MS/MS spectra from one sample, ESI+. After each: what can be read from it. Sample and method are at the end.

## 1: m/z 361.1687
86.0966 100.0 = C5H12N+
187.1442 49.3 = C9H19N2O2+ (loss of C5H6N2O5)
200.1395 27.8 = C9H18N3O2+ (loss of C5H7NO5)
120.0656 27.5
215.1394 27.4 = C10H19N2O3+ (loss of C4H6N2O4)
201.1236 27.2 = C9H17N2O3+ (loss of C5H8N2O4)
110.0714 18.9 = C5H8N3+
74.0604 18.6 = C3H8NO+
72.0811 18.5 = C4H10N+
129.1023 18.2
197.1287 17.7 = C10H17N2O2+ (loss of C4H8N2O5)
84.0810 17.2 = C5H10N+
84.0446 15.4 = C4H6NO+
196.1445 12.6 = C10H18N3O+ (loss of C4H7NO6)
102.0550 12.5 = C4H8NO2+
143.1180 10.4 = C7H15N2O+
70.0655 10.3 = C4H8N+
148.0605 9.8 = C5H10NO4+
101.0710 9.5 = C4H9N2O+
183.1128 9.3 = C9H15N2O2+ (loss of C5H10N2O5)
147.0765 8.9 = C5H11N2O3+
129.0659 8.5 = C5H9N2O2+
ID: Likely formula C14H24N4O7 ([M+H]+, ion C14H25N4O7+). It comes off at 31 s.

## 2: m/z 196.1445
95.0605 100.0 = C5H7N2+ (loss of C5H11NO)
112.0871 60.9 = C5H10N3+ (loss of C5H8O)
196.1447 55.9 = C10H18N3O+ (precursor)
178.1341 17.7 = C10H16N3+ (loss of H2O)
136.0759 14.8 = C8H10NO+ (loss of C2H8N2)
89.0599 10.1
137.0600 8.3
86.0966 7.7 = C5H12N+ (loss of C5H6N2O)
84.0810 5.8 = C5H10N+ (loss of C5H8N2O)
84.0446 5.6 = C4H6NO+ (loss of C6H12N2)
96.0637 5.1
179.1173 4.9 = C10H15N2O+ (loss of NH3)
179.0701 4.9
120.0809 4.3
133.0285 4.0
57.0704 3.9
113.0905 3.2
85.0649 2.9
129.1023 2.6
70.0655 2.6
147.0443 2.3
89.0421 2.3
ID: Likely formula C10H17N3O ([M+H]+, ion C10H18N3O+). It comes off at 43 s.

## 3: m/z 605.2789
173.1288 100.0 = C8H17N2O2+
86.0966 86.7 = C5H12N+
201.1236 53.7 = C9H17N2O3+
102.0548 39.3 = C4H8NO2+
84.0447 35.5 = C4H6NO+
70.0655 34.7 = C4H8N+
147.0762 33.8 = C5H11N2O3+
110.0714 28.3 = C5H8N3+
90.0552 27.5 = C3H8NO2+
72.0811 24.8 = C4H10N+
241.0823 17.9
244.0923 17.8 = C9H14N3O5+
258.1081 17.4 = C10H16N3O5+
215.1400 16.1 = C10H19N2O3+
259.0918 14.6 = C10H15N2O6+
217.0819 13.7 = C8H13N2O5+
231.0981 13.3
116.0706 12.9 = C5H10NO2+
216.0979 12.5 = C8H14N3O4+
87.0555 8.6 = C3H7N2O+
101.0713 8.2 = C4H9N2O+
312.1533 7.1
ID: Likely formula C24H40N6O12 ([M+H]+, ion C24H41N6O12+). It comes off at 64 s.

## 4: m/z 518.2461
86.0966 100.0 = C5H12N+
72.0811 47.4 = C4H10N+
110.0714 29.0 = C5H8N3+
84.0446 26.4 = C4H6NO+
70.0654 21.6 = C4H8N+
101.0712 21.4 = C4H9N2O+
102.0550 19.3 = C4H8NO2+
209.1402 18.8 = C10H17N4O+
84.0809 18.4 = C5H10N+
171.1127 16.6 = C8H15N2O2+
187.0715 16.6 = C7H11N2O4+
143.1179 14.4 = C7H15N2O+
129.1027 13.9
243.1332 13.7 = C11H19N2O4+
129.0661 13.6 = C5H9N2O2+
240.0979 13.2 = C10H14N3O4+
159.0769 13.1 = C6H11N2O3+
237.1352 13.0 = C11H17N4O2+
197.1286 12.5 = C10H17N2O2+
74.0604 11.9 = C3H8NO+
173.0924 10.5 = C7H13N2O3+
187.1080 9.5 = C8H15N2O3+
ID: Likely formula C21H35N5O10 ([M+H]+, ion C21H36N5O10+). It comes off at 72 s.

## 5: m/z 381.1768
120.0810 100.0
72.0812 71.6 = C4H10N+
74.0604 45.7 = C3H8NO+
219.1499 40.1 = C13H19N2O+ (loss of C4H6N2O5)
216.0986 28.5 = C8H14N3O4+ (loss of C9H11NO2)
86.0967 26.4 = C5H12N+
110.0714 23.4 = C5H8N3+
84.0811 20.0 = C5H10N+
188.1031 18.8 = C7H14N3O3+ (loss of C10H11NO3)
223.1560 17.4 = C11H19N4O+ (loss of C6H6O5)
166.0867 17.0 = C9H12NO2+
129.0662 14.6 = C5H9N2O2+
173.1289 14.5 = C8H17N2O2+
171.0767 13.9 = C7H11N2O3+
201.1235 13.8 = C9H17N2O3+ (loss of C8H8N2O3)
70.0656 13.2 = C4H8N+
84.0447 12.7 = C4H6NO+
143.0816 12.7 = C6H11N2O2+
121.0843 11.2
247.1444 10.3 = C14H19N2O2+ (loss of C3H6N2O4)
251.1526 10.2 = C14H21NO3+•
87.0555 9.8 = C3H7N2O+
ID: Likely formula C17H24N4O6 ([M+H]+, ion C17H25N4O6+). It comes off at 75 s.

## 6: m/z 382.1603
217.0822 100.0 = C8H13N2O5+ (loss of C9H11NO2)
189.0871 99.6 = C7H13N2O4+ (loss of C10H11NO3)
120.0809 74.5
166.0864 71.9 = C9H12NO2+
171.0766 67.8 = C7H11N2O3+
74.0604 55.4 = C3H8NO+
86.0966 53.4 = C5H12N+
84.0810 40.2 = C5H10N+
72.0811 37.7 = C4H10N+
129.0659 32.5 = C5H9N2O2+
70.0655 30.7 = C4H8N+
84.0446 24.0 = C4H6NO+
126.0550 23.5 = C6H8NO2+
144.0657 22.8 = C6H10NO3+
129.1023 22.1
110.0714 18.6 = C5H8N3+
154.0501 18.0 = C7H8NO3+
60.0449 17.8 = C2H6NO+
130.0865 16.0 = C6H12NO2+
101.0710 15.2 = C4H9N2O+
102.0551 13.9 = C4H8NO2+
88.0394 13.9 = C3H6NO2+
ID: Likely formula C17H23N3O7 ([M+H]+, ion C17H24N3O7+). It comes off at 88 s.
Candidates for C17H23N3O7 [M+H]+, with the chance of each: 0.48 Ser-Glu-Phe, NC(CO)C(=O)NC(CCC(=O)O)C(=O)NC(Cc1ccccc1)C(=O)O; 0.52 not listed

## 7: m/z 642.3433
86.0966 100.0 = C5H12N+
70.0655 78.7 = C4H8N+
244.1293 72.4
129.1023 46.0
84.0810 26.7 = C5H10N+
147.0765 25.6 = C5H11N2O3+
301.1509 20.2
127.0867 18.4 = C6H11N2O+
72.0812 18.1 = C4H10N+
155.0817 17.4 = C7H11N2O2+
110.0714 14.3 = C5H8N3+
199.1808 13.3 = C11H23N2O+
224.1034 12.9 = C10H14N3O3+
136.0759 11.1 = C8H10NO+
187.1072 10.9 = C8H15N2O3+
84.0446 10.7 = C4H6NO+
116.0709 10.5 = C5H10NO2+
227.1025 8.8 = C10H15N2O4+
101.0710 8.6 = C4H9N2O+
242.1868 8.5 = C12H24N3O2+
215.1396 8.0 = C10H19N2O3+
416.1748 7.9 = C11H26N7O10+
ID: Likely formula C28H47N7O10 ([M+H]+, ion C28H48N7O10+). It comes off at 110 s.

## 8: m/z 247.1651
86.0966 100.0 = C5H12N+ (loss of C6H11NO4)
146.1177 50.3 = C7H16NO2+ (loss of C4H7NO2)
84.0810 39.7 = C5H10N+ (loss of C6H13NO4)
74.0604 30.3 = C3H8NO+ (loss of C8H15NO3)
72.0812 26.6 = C4H10N+ (loss of C7H13NO4)
120.0809 24.5
87.0999 17.4
124.0871 17.2
129.1025 16.6
202.0863 15.6
70.0655 15.1 = C4H8N+ (loss of C7H15NO4)
187.1442 11.8 = C9H19N2O2+ (loss of C2H4O2)
247.1668 9.9 = C11H23N2O4+ (precursor)
110.0715 9.9
156.0770 8.7
84.0447 6.9 = C4H6NO+ (loss of C7H17NO3)
56.0500 6.8 = C3H6N+ (loss of C8H17NO4)
143.1180 6.3 = C7H15N2O+ (loss of C4H8O3)
69.0704 5.2 = C5H9+ (loss of C6H14N2O4)
116.0707 4.9
107.0491 4.7
228.1234 4.6
ID: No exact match. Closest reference: Threonylleucine, CC(C)CC(NC(=O)C(N)C(C)O)C(=O)O ([M+H]+ 233.1496), shifted by +14.0157 (+CH2). 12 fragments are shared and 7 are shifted. Ion C11H23N2O4+, neutral C11H22N2O4. The link is tentative. It comes off at 111 s.

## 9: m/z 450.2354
86.0966 100.0 = C5H12N+
72.0811 40.4 = C4H10N+
120.0808 32.8
70.0655 20.8 = C4H8N+
136.0757 12.1 = C8H10NO+
84.0810 11.5 = C5H10N+
228.1344 11.1 = C10H18N3O3+
129.1023 10.1
166.0865 9.1 = C9H12NO2+
187.0716 7.8 = C7H11N2O4+
183.1130 7.7 = C9H15N2O2+
116.0706 7.5 = C5H10NO2+
143.1180 6.5 = C7H15N2O+
84.0446 6.0 = C4H6NO+
110.0714 5.8 = C5H8N3+
104.0529 5.5
211.1079 5.4 = C10H15N2O3+
265.1545 5.2 = C14H21N2O3+ (loss of C7H11N3O3)
223.1081 5.0 = C11H15N2O3+
102.0550 4.9 = C4H8NO2+
172.0720 4.8 = C6H10N3O3+
302.1125 4.7 = C15H16N3O4+ (loss of C6H16N2O2)
ID: Likely formula C21H31N5O6 ([M+H]+, ion C21H32N5O6+). It comes off at 126 s.
Candidates for C21H31N5O6 [M+H]+, with the chance of each: 0.17 CCC(C)C(N)C(=O)NC(CC(N)=O)C(=O)NCC(=O)NC(Cc1ccccc1)C(=O)O (in silico); 0.83 not listed

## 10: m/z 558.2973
70.0655 100.0 = C4H8N+
86.0966 76.5 = C5H12N+
229.1549 67.6 = C11H21N2O3+
72.0811 61.5 = C4H10N+
104.0529 39.6 = C4H10NS+
171.1129 24.6 = C8H15N2O2+
215.1394 23.3 = C10H19N2O3+
143.1180 22.6 = C7H15N2O+
120.0809 17.1
84.0810 15.9 = C5H10N+
199.1078 13.8 = C9H15N2O3+
216.1426 12.8 = C11H22NOS+
56.0500 12.6 = C3H6N+
136.0758 12.3 = C8H10NO+
116.0707 10.4 = C5H10NO2+
129.1024 10.3
84.0447 9.5 = C4H6NO+
74.0603 8.2 = C3H8NO+
230.1584 8.1
102.0550 7.1 = C4H8NO2+
132.1021 6.7 = C6H14NO2+
110.0715 6.7 = C5H8N3+
ID: Likely formula C25H43N5O7S ([M+H]+, ion C25H44N5O7S+). It comes off at 145 s.
Candidates for C25H43N5O7S [M+H]+, with the chance of each: 0.18 CCC(C)C(NC(=O)C1CCCN1C(=O)C(CCSC)NC(=O)C1CCCN1C(=O)C(N)C(C)O)C(=O)O (in silico); 0.82 not listed

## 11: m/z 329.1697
170.0814 100.0 = C8H12NO3+ (loss of C7H13NO3)
86.0966 79.8 = C5H12N+
152.0708 79.6 = C8H10NO2+ (loss of C7H15NO4)
72.0811 24.8 = C4H10N+
70.0655 23.9 = C4H8N+
84.0810 18.1 = C5H10N+
182.1176 13.1 = C10H16NO2+ (loss of C5H9NO4)
132.1022 11.3 = C6H14NO2+ (loss of C9H11NO4)
116.0709 11.1 = C5H10NO2+
120.0809 10.7
197.0921 10.0 = C9H13N2O3+ (loss of C6H12O3)
265.1553 9.7 = C14H21N2O3+ (loss of CH2O2 + H2O)
140.0707 9.5 = C7H10NO2+ (loss of C8H15NO4)
180.0660 9.4 = C9H10NO3+ (loss of C6H15NO3)
126.0548 9.0 = C6H8NO2+
128.0707 9.0 = C6H10NO2+
283.1663 8.6 = C14H23N2O4+ (loss of CH2O2)
171.0854 8.1
153.0745 7.4
84.0446 7.2 = C4H6NO+
152.1069 7.0 = C9H14NO+ (loss of C6H11NO5)
58.0656 6.7 = C3H8N+
ID: Likely formula C15H24N2O6 ([M+H]+, ion C15H25N2O6+). It comes off at 147 s.

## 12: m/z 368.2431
86.0966 100.0 = C5H12N+
332.2222 78.1 = C20H30NO3+ (loss of 2 H2O)
350.2328 69.5 = C20H32NO4+ (loss of H2O)
70.0655 61.9 = C4H8N+
120.0809 57.8
84.0810 45.4 = C5H10N+
72.0812 35.1 = C4H10N+
294.1698 27.6 = C16H24NO4+ (loss of C4H10O)
116.0707 23.9 = C5H10NO2+
351.2365 19.8
110.0716 15.4
333.2262 13.6
136.0758 13.5 = C8H10NO+
276.1583 12.5
132.1019 12.2 = C6H14NO2+
84.0446 11.4 = C4H6NO+
69.0703 10.0 = C5H9+
136.0618 9.5
314.2113 9.2 = C20H28NO2+ (loss of 3 H2O)
130.0863 9.0 = C6H12NO2+
129.1021 9.0
245.0450 8.6
ID: Ion formula C20H34NO5+; adduct and structure open. It comes off at 158 s.

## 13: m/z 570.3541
70.0655 100.0 = C4H8N+
86.0966 74.4 = C5H12N+
358.1978 50.3 = C16H28N3O6+
227.1029 38.9 = C10H15N2O4+
199.1078 27.6 = C9H15N2O3+
72.0811 22.2 = C4H10N+
243.1338 16.2 = C11H19N2O4+
120.0809 15.3
229.1549 13.3 = C11H21N2O3+
215.1394 12.1 = C10H19N2O3+
136.0759 10.4 = C8H10NO+
84.0810 9.1 = C5H10N+
185.1650 9.0 = C10H21N2O+
359.2004 7.9
84.0445 7.5 = C4H6NO+
129.1023 7.3
197.1285 7.3 = C10H17N2O2+
183.1494 5.6 = C10H19N2O+
110.0714 5.4 = C5H8N3+
116.0706 5.3 = C5H10NO2+
132.1019 5.1 = C6H14NO2+
228.1070 4.8
ID: Likely formula C27H47N5O8 ([M+H]+, ion C27H48N5O8+). It comes off at 159 s.

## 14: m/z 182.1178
114.0551 100.0 = C5H8NO2+ (loss of C5H8)
126.0550 94.4 = C6H8NO2+ (loss of C4H8)
182.1177 88.1 = C10H16NO2+ (precursor)
140.0707 29.1 = C7H10NO2+ (loss of C3H6)
69.0703 27.1 = C5H9+ (loss of C5H7NO2)
84.0446 15.3 = C4H6NO+ (loss of C6H10O)
98.0601 14.6 = C5H8NO+ (loss of C5H8O)
113.9638 11.5
140.1070 10.2 = C8H14NO+ (loss of C2H2O)
96.0808 7.4 = C6H10N+ (loss of C4H6O2)
108.0445 6.9 = C6H6NO+ (loss of C4H10O)
72.0447 6.6 = C3H6NO+ (loss of C7H10O)
122.0965 6.3 = C8H12N+ (loss of C2H4O2)
127.0586 6.2
115.0584 6.0
164.1071 5.4 = C10H14NO+ (loss of H2O)
131.9743 4.6
122.0601 4.5 = C7H8NO+ (loss of C3H8O)
87.0441 3.5
98.0966 3.5
123.0805 2.9
159.9693 2.7
ID: Likely formula C10H15NO2 ([M+H]+, ion C10H16NO2+). It comes off at 166 s.

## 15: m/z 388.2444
86.0966 100.0 = C5H12N+
146.1177 59.5 = C7H16NO2+
180.1021 42.2 = C10H14NO2+
215.1395 37.2 = C10H19N2O3+ (loss of C8H15NO3)
70.0655 26.9 = C4H8N+
197.1286 22.1 = C10H17N2O2+ (loss of C8H17NO4)
230.1390 11.5 = C11H20NO4+ (loss of C7H14N2O2)
120.0809 10.2
72.0812 9.6 = C4H10N+
243.1342 9.4 = C11H19N2O4+ (loss of C7H15NO2)
84.0809 8.8 = C5H10N+
84.0445 7.6 = C4H6NO+
102.0551 7.5 = C4H8NO2+
116.0708 5.9 = C5H10NO2+
87.0998 5.3
181.1057 5.2
229.1548 5.1 = C11H21N2O3+ (loss of C7H13NO3)
225.1239 4.5 = C11H17N2O3+ (loss of C7H17NO3)
147.1226 4.3
143.1178 4.3 = C7H15N2O+
129.0658 4.0 = C5H9N2O2+
141.0658 4.0
ID: Likely formula C18H33N3O6 ([M+H]+, ion C18H34N3O6+). It comes off at 167 s.

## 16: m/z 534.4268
86.0966 100.0 = C5H12N+
72.0812 64.3 = C4H10N+
70.0655 56.8 = C4H8N+
534.4255 47.0 = C31H56N3O4+ (precursor)
120.0809 44.0
84.0811 23.8 = C5H10N+
136.0758 16.2 = C8H10NO+
116.0706 14.3 = C5H10NO2+
166.0862 11.6 = C9H12NO2+
129.1021 9.4
84.0448 9.4 = C4H6NO+
132.1021 9.3 = C6H14NO2+
110.0713 8.3 = C5H8N3+
219.1498 8.3 = C13H19N2O+
104.0529 7.7
201.1243 7.1 = C9H17N2O3+
102.0549 6.9 = C4H8NO2+
446.3277 6.9 = C27H44NO4+ (loss of C4H12N2)
159.0917 6.8 = C10H11N2+
130.0864 6.3 = C6H12NO2+
215.1389 6.0 = C10H19N2O3+
517.4040 5.8
ID: Ion formula probably C31H56N3O4+. It comes off at 174 s.

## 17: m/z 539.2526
86.0966 100.0 = C5H12N+
70.0655 47.9 = C4H8N+
261.0904 45.1
229.1548 31.2 = C11H21N2O3+
120.0809 27.5
104.0529 27.0 = C4H10NS+
233.0957 26.4
72.0812 20.7 = C4H10N+
279.1702 18.8 = C15H23N2O3+
166.0866 15.1 = C9H12NO2+
188.0744 14.9 = C8H14NO2S+
136.0757 13.9 = C8H10NO+
263.1391 11.1 = C14H19N2O3+
84.0811 10.7 = C5H10N+
116.0707 8.6 = C5H10NO2+
215.1394 8.3 = C10H19N2O3+
56.0500 7.8 = C3H6N+
374.1751 6.4
84.0445 6.2 = C4H6NO+
199.1444 5.9 = C10H19N2O2+
87.0996 5.2
171.1500 5.0 = C9H19N2O+
ID: Likely formula C25H38N4O7S ([M+H]+, ion C25H39N4O7S+). It comes off at 176 s.
Candidates for C25H38N4O7S [M+H]+, with the chance of each: 0.08 CCC(C)C(NC(=O)C(CCC(=O)O)NC(=O)C(N)CCSC)C(=O)NC(Cc1ccccc1)C(=O)O (in silico); 0.03 CSCCC(N)C(=O)NC(CCC(=O)O)C(=O)NC(CC(C)C)C(=O)NC(Cc1ccccc1)C(=O)O (in silico); 0.89 not listed

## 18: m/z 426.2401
86.0966 100.0 = C5H12N+
120.0808 92.5
233.1649 50.9 = C14H21N2O+ (loss of C10H11NO3)
261.1596 18.4
70.0655 16.5 = C4H8N+
313.1541 10.7 = C18H21N2O3+ (loss of C6H11NO)
166.0864 8.8 = C9H12NO2+
121.0843 8.8
234.1681 7.4
72.0811 6.9 = C4H10N+
84.0809 6.4 = C5H10N+
87.0998 4.8
69.0702 4.0 = C5H9+
409.2213 3.8
116.0707 3.5 = C5H10NO2+
129.1022 3.1
136.0757 2.8 = C8H10NO+
130.0864 2.5 = C6H12NO2+
132.1023 2.4 = C6H14NO2+
84.0445 2.3 = C4H6NO+
262.1631 2.3
110.0712 1.9 = C5H8N3+
ID: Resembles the [M+H]+ spectrum of H-Leu-Phe-OH (CC(C)CC(N)C(=O)NC(Cc1ccccc1)C(=O)O, m/z 279.1703); the precursor differs by +C9H9NO. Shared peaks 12, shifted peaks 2. So [M+H]+ of C24H31N3O4. Most simply a phenylalanine residue added, position undetermined. Treat the relationship as a lead only. It comes off at 178 s.

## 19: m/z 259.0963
139.0391 100.0 = C7H7O3+ (loss of C8H8O)
259.0963 20.2 = C15H15O4+ (precursor)
107.0492 16.6 = C7H7O+ (loss of C8H8O3)
153.0548 11.5 = C8H9O3+ (loss of C7H6O)
140.0425 7.4
133.0650 2.5 = C9H9O+ (loss of C6H6O3)
119.0857 1.7
121.0648 1.7 = C8H9O+ (loss of C7H6O3)
165.0551 1.6
67.0546 1.5 = C5H7+ (loss of C10H8O4)
242.2112 1.4
224.2016 1.3
108.0524 1.3
165.0915 1.2
179.1071 1.2
197.1174 1.1
154.0583 1.1
95.0493 1.0 = C6H7O+ (loss of C9H8O3)
ID: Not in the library, but it fragments like Afzelechin (Oc1ccc(C2Oc3cc(O)cc(O)c3CC2O)cc1) offset by -15.9949 = -O. 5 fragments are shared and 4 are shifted. Formula C15H14O4, [M+H]+. The formula is firmer than the structure. It comes off at 180 s.

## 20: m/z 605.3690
86.0966 100.0 = C5H12N+
70.0655 50.2 = C4H8N+
72.0811 47.4 = C4H10N+
120.0809 46.5
186.1237 34.7 = C8H16N3O2+
214.1187 30.0 = C9H16N3O3+
229.1547 12.3 = C11H21N2O3+
327.2030 12.1 = C15H27N4O4+
233.1657 10.0 = C14H21N2O+
104.0526 9.3
201.1230 9.2 = C9H17N2O3+
229.1194 9.2
166.0859 8.4 = C9H12NO2+
84.0810 8.3 = C5H10N+
116.0706 8.0 = C5H10NO2+
84.0446 7.1 = C4H6NO+
261.1594 6.4 = C15H21N2O2+
279.1706 6.4 = C15H23N2O3+
263.1384 6.3 = C14H19N2O3+
159.0916 5.9 = C10H11N2+
56.0500 5.4 = C3H6N+
200.1395 5.3 = C9H18N3O2+
ID: Likely formula C30H48N6O7 ([M+H]+, ion C30H49N6O7+). It comes off at 189 s.

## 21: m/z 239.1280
203.1067 100.0 = C13H15O2+ (loss of 2 H2O)
123.0441 50.1 = C7H7O2+ (loss of C6H12O2)
89.0598 31.9 = C4H9O2+ (loss of C9H10O2)
221.1176 21.9 = C13H17O3+ (loss of H2O)
161.0600 19.0 = C10H9O2+ (loss of C3H10O2)
204.1103 16.2
133.0861 12.7 = C6H13O3+ (loss of C7H6O)
163.0755 10.2 = C10H11O2+ (loss of C3H8O2)
198.1124 8.2
105.0335 8.1 = C7H5O+ (loss of C6H14O3)
195.1226 7.8
73.0288 7.2 = C3H5O2+ (loss of C10H14O2)
149.0601 6.4 = C9H9O2+ (loss of C4H10O2)
83.0857 5.3 = C6H11+ (loss of C7H8O4)
175.0753 5.3 = C11H11O2+ (loss of C2H8O2)
221.1509 5.1
69.0703 5.1 = C5H9+ (loss of C8H10O4)
239.1265 4.9 = C13H19O4+ (precursor)
95.0855 4.9 = C7H11+ (loss of C6H8O4)
59.0496 4.7 = C3H7O+ (loss of C10H12O3)
55.0548 4.3 = C4H7+ (loss of C9H12O4)
81.0702 4.3 = C6H9+ (loss of C7H10O4)
ID: Likely formula C13H18O4 ([M+H]+, ion C13H19O4+). It comes off at 190 s.

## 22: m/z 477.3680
477.3678 100.0 = C28H49N2O4+ (precursor)
86.0966 60.1 = C5H12N+
72.0811 55.1 = C4H10N+
70.0655 53.9 = C4H8N+
120.0808 34.0
84.0808 18.4 = C5H10N+
116.0708 14.3 = C5H10NO2+
86.0601 10.4 = C4H8NO+
118.0860 5.9 = C5H12NO2+
129.1022 5.8
430.2330 4.9
133.1017 4.8 = C10H13+
105.0698 4.8 = C8H9+
136.0753 4.7 = C8H10NO+
229.1546 4.6 = C11H21N2O3+
460.3415 4.6 = C28H46NO4+ (loss of NH3)
166.0861 4.5 = C9H12NO2+
69.0702 4.2 = C5H9+
180.1024 4.1 = C10H14NO2+
110.0717 4.1
130.0865 3.9 = C6H12NO2+
81.0701 3.8 = C6H9+
ID: Ion formula C28H49N2O4+; adduct and structure open. It comes off at 194 s.

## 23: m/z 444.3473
444.3480 100.0 = C28H46NO3+ (precursor)
86.0966 25.9 = C5H12N+
70.0655 20.9 = C4H8N+
84.0809 6.9 = C5H10N+
173.1330 6.7 = C13H17+
159.1170 6.7 = C12H15+
86.0602 6.4 = C4H8NO+
120.0810 6.4
95.0854 6.4 = C7H11+
133.1011 6.2 = C10H13+
147.1170 6.2 = C11H15+
72.0812 6.2 = C4H10N+
161.1327 6.2 = C12H17+
81.0700 5.8 = C6H9+
185.1312 5.7
107.0856 5.7 = C8H11+
121.1013 5.5 = C9H13+
119.0856 5.5 = C9H11+
404.2776 5.5
203.1441 5.2 = C14H19O+
175.1485 4.7 = C13H19+
100.0757 4.7 = C5H10NO+
ID: Ion formula probably C28H46NO3+. It comes off at 199 s.

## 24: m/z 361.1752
168.1021 100.0 = C9H14NO2+ (loss of C10H11NO3)
216.1022 30.6 = C13H14NO2+ (loss of C6H11NO3)
163.0756 10.3 = C10H11O2+ (loss of C9H14N2O3)
169.1056 8.7
81.0701 7.2 = C6H9+
120.0810 6.3
95.0856 6.3 = C7H11+
109.1013 5.4 = C8H13+
69.0702 5.1 = C5H9+
126.0552 4.6 = C6H8NO2+
127.0753 4.3 = C7H11O2+
82.0653 4.2 = C5H8N+
315.1697 4.1 = C18H23N2O3+ (loss of CH2O2)
105.0335 3.9
121.1012 3.5
95.0494 3.5
86.0967 3.3
126.0914 2.9
137.1326 2.8
123.1170 2.8
217.1058 2.7
177.0550 2.7
ID: Likely formula C19H24N2O5 ([M+H]+, ion C19H25N2O5+). It comes off at 201 s.

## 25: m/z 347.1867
201.0911 100.0 = C13H13O2+ (loss of C7H14O3)
329.1747 68.4 = C20H25O4+ (loss of H2O)
267.1743 62.0 = C19H23O+ (loss of CH4O4)
331.1904 19.1
330.1784 16.7
211.1117 15.6 = C15H15O+ (loss of C5H12O4)
347.1866 15.3 = C20H27O5+ (precursor)
285.1848 14.9 = C19H25O2+ (loss of CH2O3)
275.1999 13.7 = C18H27O2+ (loss of C2O3)
202.0941 11.7
283.1684 11.5 = C19H23O2+ (loss of CH2O2 + H2O)
159.0806 10.4 = C11H11O+ (loss of C9H16O4)
95.0856 10.4 = C7H11+
227.1064 10.3 = C15H15O2+ (loss of C5H12O3)
161.0598 9.0 = C10H9O2+ (loss of C10H18O3)
107.0855 8.6 = C8H11+
313.1784 8.4
109.1013 7.2 = C8H13+
81.0701 7.1 = C6H9+
213.0918 6.9 = C14H13O2+ (loss of C6H14O3)
187.1118 6.4 = C13H15O+ (loss of C7H12O4)
86.0966 6.0
ID: Ion formula C20H27O5+; adduct and structure open. It comes off at 204 s.

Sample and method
Organism: Mus musculus
Mass spectrometer: Q Exactive
Study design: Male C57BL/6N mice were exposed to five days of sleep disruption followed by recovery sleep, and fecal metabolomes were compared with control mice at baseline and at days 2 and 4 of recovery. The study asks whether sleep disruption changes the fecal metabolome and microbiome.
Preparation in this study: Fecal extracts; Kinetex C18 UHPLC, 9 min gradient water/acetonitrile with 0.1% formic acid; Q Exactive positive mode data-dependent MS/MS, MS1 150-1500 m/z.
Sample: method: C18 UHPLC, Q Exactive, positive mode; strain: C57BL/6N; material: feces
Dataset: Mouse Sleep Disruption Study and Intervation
